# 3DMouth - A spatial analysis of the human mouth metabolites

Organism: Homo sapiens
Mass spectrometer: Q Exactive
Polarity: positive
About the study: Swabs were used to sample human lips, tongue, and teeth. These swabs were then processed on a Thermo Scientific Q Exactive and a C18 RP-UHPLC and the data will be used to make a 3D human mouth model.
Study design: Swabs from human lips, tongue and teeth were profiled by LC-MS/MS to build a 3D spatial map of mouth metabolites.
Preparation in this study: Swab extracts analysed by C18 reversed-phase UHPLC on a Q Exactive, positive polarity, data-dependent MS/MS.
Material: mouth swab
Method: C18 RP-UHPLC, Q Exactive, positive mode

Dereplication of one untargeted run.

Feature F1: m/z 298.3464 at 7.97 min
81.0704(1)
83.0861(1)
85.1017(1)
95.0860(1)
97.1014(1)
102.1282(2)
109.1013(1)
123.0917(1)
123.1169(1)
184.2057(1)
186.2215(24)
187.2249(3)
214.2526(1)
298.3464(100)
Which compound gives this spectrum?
The ion is C20H44N+. Class: Organonitrogen compounds. Confidence 0.97.
Peak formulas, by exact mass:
- 83.0861 C6H11+
- 85.1017 C6H13+
- 97.1014 C7H13+
- 102.1282 C6H16N+
- 186.2215 C12H28N+
- 298.3464 C20H44N+ (precursor)

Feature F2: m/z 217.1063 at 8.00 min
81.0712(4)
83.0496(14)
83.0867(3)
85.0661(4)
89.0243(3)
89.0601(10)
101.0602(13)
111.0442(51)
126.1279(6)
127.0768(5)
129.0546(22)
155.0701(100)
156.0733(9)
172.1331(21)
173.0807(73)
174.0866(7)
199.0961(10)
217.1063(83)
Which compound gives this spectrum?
The ion is C10H17O5+. Confidence 0.99.
Peak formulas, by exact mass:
- 83.0496 C5H7O+
- 89.0601 C4H9O2+
- 101.0602 C5H9O2+
- 111.0442 C6H7O2+
- 127.0768 C7H11O2+
- 129.0546 C6H9O3+
- 155.0701 C8H11O3+
- 173.0807 C8H13O4+
- 199.0961 C10H15O4+
- 217.1063 C10H17O5+ (precursor)

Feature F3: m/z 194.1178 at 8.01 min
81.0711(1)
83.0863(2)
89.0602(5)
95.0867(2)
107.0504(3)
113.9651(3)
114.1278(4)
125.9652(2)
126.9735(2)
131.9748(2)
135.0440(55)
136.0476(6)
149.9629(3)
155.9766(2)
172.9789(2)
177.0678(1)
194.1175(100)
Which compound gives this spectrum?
The ion is C11H16NO2+. Confidence 0.99.
Peak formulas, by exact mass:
- 95.0867 C7H11+
- 107.0504 C7H7O+
- 135.0440 C8H7O2+
- 194.1175 C11H16NO2+ (precursor)

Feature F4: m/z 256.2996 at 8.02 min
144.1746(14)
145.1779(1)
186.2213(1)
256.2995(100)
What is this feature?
The ion is C17H38N+. Confidence 1.00.
Peak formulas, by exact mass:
- 144.1746 C9H22N+
- 256.2995 C17H38N+ (precursor)

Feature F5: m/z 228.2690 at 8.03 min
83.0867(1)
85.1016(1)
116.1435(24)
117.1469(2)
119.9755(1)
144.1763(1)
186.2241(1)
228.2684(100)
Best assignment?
The ion is C15H34N+. Confidence 0.98.
Peak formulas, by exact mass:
- 116.1435 C7H18N+
- 228.2684 C15H34N+ (precursor)

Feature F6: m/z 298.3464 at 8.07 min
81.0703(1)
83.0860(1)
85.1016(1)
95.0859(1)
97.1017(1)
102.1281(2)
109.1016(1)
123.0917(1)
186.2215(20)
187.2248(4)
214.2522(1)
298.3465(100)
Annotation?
The ion is C20H44N+. Confidence 0.97.
Peak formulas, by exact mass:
- 97.1017 C7H13+
- 102.1281 C6H16N+
- 186.2215 C12H28N+
- 298.3465 C20H44N+ (precursor)

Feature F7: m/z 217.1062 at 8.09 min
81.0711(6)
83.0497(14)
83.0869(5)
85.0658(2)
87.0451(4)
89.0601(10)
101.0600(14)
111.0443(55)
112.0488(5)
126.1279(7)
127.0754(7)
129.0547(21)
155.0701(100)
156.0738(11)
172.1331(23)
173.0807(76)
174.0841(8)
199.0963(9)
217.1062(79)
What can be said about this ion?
The ion is C10H17O5+. Confidence 0.99.
Peak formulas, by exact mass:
- 81.0711 C6H9+
- 83.0497 C5H7O+
- 83.0869 C6H11+
- 89.0601 C4H9O2+
- 101.0600 C5H9O2+
- 111.0443 C6H7O2+
- 127.0754 C7H11O2+
- 129.0547 C6H9O3+
- 155.0701 C8H11O3+
- 173.0807 C8H13O4+
- 199.0963 C10H15O4+
- 217.1062 C10H17O5+ (precursor)

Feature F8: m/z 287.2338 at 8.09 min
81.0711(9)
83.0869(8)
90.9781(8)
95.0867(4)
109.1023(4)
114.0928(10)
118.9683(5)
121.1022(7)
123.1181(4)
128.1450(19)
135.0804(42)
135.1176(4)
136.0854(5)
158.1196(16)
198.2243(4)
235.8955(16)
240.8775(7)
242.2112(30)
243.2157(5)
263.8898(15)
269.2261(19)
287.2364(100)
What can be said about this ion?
Ion C15H31N2O3+; neutral C15H30N2O3, RDBE 2; structure open.
Peak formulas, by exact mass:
- 81.0711 C6H9+
- 83.0869 C6H11+
- 95.0867 C7H11+
- 109.1023 C8H13+
- 114.0928 C6H12NO+
- 121.1022 C9H13+
- 123.1181 C9H15+
- 128.1450 C8H18N+
- 135.0804 C9H11O+
- 135.1176 C10H15+
- 158.1196 C8H16NO2+
- 198.2243 C13H28N+
- 242.2112 C14H28NO2+
- 269.2261 C15H29N2O2+
- 287.2364 C15H31N2O3+ (precursor)

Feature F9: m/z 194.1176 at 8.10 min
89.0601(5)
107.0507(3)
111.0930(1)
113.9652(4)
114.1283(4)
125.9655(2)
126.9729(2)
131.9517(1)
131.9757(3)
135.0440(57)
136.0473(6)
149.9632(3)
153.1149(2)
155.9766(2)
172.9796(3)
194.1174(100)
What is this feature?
The ion is C11H16NO2+. Confidence 0.99.
Peak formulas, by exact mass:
- 107.0507 C7H7O+
- 135.0440 C8H7O2+
- 194.1174 C11H16NO2+ (precursor)

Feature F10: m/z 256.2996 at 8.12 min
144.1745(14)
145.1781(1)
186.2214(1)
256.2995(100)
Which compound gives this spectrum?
The ion is C17H38N+. Confidence 1.00.
Peak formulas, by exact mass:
- 144.1745 C9H22N+
- 186.2214 C12H28N+
- 256.2995 C17H38N+ (precursor)

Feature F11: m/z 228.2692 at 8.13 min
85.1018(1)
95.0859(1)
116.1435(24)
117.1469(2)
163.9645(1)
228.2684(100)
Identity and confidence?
The ion is C15H34N+. Confidence 0.98.
Peak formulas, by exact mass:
- 116.1435 C7H18N+
- 228.2684 C15H34N+ (precursor)

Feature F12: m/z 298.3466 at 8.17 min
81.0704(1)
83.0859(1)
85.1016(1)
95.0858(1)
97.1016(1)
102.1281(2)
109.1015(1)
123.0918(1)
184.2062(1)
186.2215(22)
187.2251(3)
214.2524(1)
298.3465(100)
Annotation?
The ion is C20H44N+. Confidence 0.97.
Peak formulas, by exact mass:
- 83.0859 C6H11+
- 102.1281 C6H16N+
- 186.2215 C12H28N+
- 298.3465 C20H44N+ (precursor)

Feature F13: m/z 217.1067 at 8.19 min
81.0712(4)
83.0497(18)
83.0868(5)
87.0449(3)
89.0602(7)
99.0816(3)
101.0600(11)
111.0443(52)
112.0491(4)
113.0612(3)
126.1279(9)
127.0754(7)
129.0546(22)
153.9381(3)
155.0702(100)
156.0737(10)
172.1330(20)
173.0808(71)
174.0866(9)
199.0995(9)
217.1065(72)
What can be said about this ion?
The ion is C10H17O5+. Confidence 0.99.
Peak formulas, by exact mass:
- 81.0712 C6H9+
- 83.0497 C5H7O+
- 83.0868 C6H11+
- 89.0602 C4H9O2+
- 101.0600 C5H9O2+
- 111.0443 C6H7O2+
- 127.0754 C7H11O2+
- 129.0546 C6H9O3+
- 155.0702 C8H11O3+
- 173.0808 C8H13O4+
- 217.1065 C10H17O5+ (precursor)

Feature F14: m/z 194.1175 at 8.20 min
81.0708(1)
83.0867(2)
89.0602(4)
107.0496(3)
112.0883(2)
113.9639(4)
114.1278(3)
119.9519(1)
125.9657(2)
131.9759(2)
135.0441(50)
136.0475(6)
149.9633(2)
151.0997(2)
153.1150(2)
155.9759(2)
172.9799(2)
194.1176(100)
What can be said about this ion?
The ion is C11H16NO2+. Confidence 0.99.
Peak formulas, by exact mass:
- 107.0496 C7H7O+
- 135.0441 C8H7O2+
- 194.1176 C11H16NO2+ (precursor)

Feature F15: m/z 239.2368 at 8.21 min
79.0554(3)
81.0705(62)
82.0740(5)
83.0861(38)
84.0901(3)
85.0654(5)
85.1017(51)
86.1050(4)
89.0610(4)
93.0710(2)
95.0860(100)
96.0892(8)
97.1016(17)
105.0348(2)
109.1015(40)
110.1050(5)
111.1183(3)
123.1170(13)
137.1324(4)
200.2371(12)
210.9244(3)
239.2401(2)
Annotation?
The ion is C16H31O+. Confidence 1.00.
Peak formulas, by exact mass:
- 81.0705 C6H9+
- 83.0861 C6H11+
- 85.0654 C5H9O+
- 85.1017 C6H13+
- 95.0860 C7H11+
- 97.1016 C7H13+
- 109.1015 C8H13+
- 123.1170 C9H15+
- 137.1324 C10H17+
- 239.2401 C16H31O+ (precursor)

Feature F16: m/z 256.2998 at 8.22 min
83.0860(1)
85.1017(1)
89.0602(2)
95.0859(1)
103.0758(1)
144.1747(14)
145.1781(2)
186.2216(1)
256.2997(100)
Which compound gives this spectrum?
The ion is C17H38N+. Confidence 1.00.
Peak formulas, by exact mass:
- 83.0860 C6H11+
- 85.1017 C6H13+
- 144.1747 C9H22N+
- 186.2216 C12H28N+
- 256.2997 C17H38N+ (precursor)

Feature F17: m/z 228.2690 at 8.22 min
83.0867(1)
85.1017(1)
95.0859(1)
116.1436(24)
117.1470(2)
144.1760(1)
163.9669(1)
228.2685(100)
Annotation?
The ion is C15H34N+. Confidence 0.98.
Peak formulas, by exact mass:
- 116.1436 C7H18N+
- 228.2685 C15H34N+ (precursor)

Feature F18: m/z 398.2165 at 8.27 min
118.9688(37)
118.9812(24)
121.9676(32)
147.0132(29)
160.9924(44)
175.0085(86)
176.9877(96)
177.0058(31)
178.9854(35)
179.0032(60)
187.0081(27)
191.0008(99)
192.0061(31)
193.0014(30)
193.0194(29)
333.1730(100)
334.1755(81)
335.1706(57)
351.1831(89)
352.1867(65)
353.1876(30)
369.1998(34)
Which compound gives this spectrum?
Unknown.

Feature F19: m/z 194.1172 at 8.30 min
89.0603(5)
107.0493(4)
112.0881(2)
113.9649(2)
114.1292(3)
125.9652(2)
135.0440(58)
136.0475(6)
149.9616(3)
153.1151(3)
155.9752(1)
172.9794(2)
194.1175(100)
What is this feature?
The ion is C11H16NO2+. Confidence 0.99.
Peak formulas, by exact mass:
- 107.0493 C7H7O+
- 135.0440 C8H7O2+
- 194.1175 C11H16NO2+ (precursor)

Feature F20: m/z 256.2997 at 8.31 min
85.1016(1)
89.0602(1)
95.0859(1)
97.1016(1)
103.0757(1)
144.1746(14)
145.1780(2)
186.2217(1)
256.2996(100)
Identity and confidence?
The ion is C17H38N+. Confidence 1.00.
Peak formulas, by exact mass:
- 85.1016 C6H13+
- 97.1016 C7H13+
- 144.1746 C9H22N+
- 186.2217 C12H28N+
- 256.2996 C17H38N+ (precursor)

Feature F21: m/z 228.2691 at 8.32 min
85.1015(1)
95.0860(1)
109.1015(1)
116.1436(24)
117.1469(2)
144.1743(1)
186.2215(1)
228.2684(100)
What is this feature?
The ion is C15H34N+. Confidence 0.98.
Peak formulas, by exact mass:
- 116.1436 C7H18N+
- 228.2684 C15H34N+ (precursor)

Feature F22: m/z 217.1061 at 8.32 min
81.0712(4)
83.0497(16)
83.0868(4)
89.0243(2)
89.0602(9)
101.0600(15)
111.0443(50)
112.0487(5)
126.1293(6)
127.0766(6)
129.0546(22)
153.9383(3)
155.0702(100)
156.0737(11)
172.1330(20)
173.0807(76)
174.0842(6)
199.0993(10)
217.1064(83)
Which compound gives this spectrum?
The ion is C10H17O5+. Confidence 0.99.
Peak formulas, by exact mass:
- 83.0497 C5H7O+
- 89.0602 C4H9O2+
- 101.0600 C5H9O2+
- 111.0443 C6H7O2+
- 127.0766 C7H11O2+
- 129.0546 C6H9O3+
- 155.0702 C8H11O3+
- 173.0807 C8H13O4+
- 199.0993 C10H15O4+
- 217.1064 C10H17O5+ (precursor)

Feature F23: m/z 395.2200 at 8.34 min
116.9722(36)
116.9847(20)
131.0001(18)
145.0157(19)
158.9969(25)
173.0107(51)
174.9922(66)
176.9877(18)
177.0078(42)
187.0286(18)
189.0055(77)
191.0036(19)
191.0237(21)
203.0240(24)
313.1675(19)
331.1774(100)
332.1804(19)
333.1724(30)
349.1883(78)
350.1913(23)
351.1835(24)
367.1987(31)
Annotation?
Not annotated.

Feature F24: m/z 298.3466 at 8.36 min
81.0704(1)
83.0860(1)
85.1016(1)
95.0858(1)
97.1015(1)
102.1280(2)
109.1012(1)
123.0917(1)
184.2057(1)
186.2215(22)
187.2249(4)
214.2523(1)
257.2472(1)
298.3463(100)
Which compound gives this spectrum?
The ion is C20H44N+. Confidence 0.97.
Peak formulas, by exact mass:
- 83.0860 C6H11+
- 85.1016 C6H13+
- 102.1280 C6H16N+
- 186.2215 C12H28N+
- 298.3463 C20H44N+ (precursor)

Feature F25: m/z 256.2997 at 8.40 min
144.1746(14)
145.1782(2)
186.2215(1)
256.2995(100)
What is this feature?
The ion is C17H38N+. Class: Organonitrogen compounds. Confidence 1.00.
Peak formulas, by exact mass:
- 144.1746 C9H22N+
- 186.2215 C12H28N+
- 256.2995 C17H38N+ (precursor)
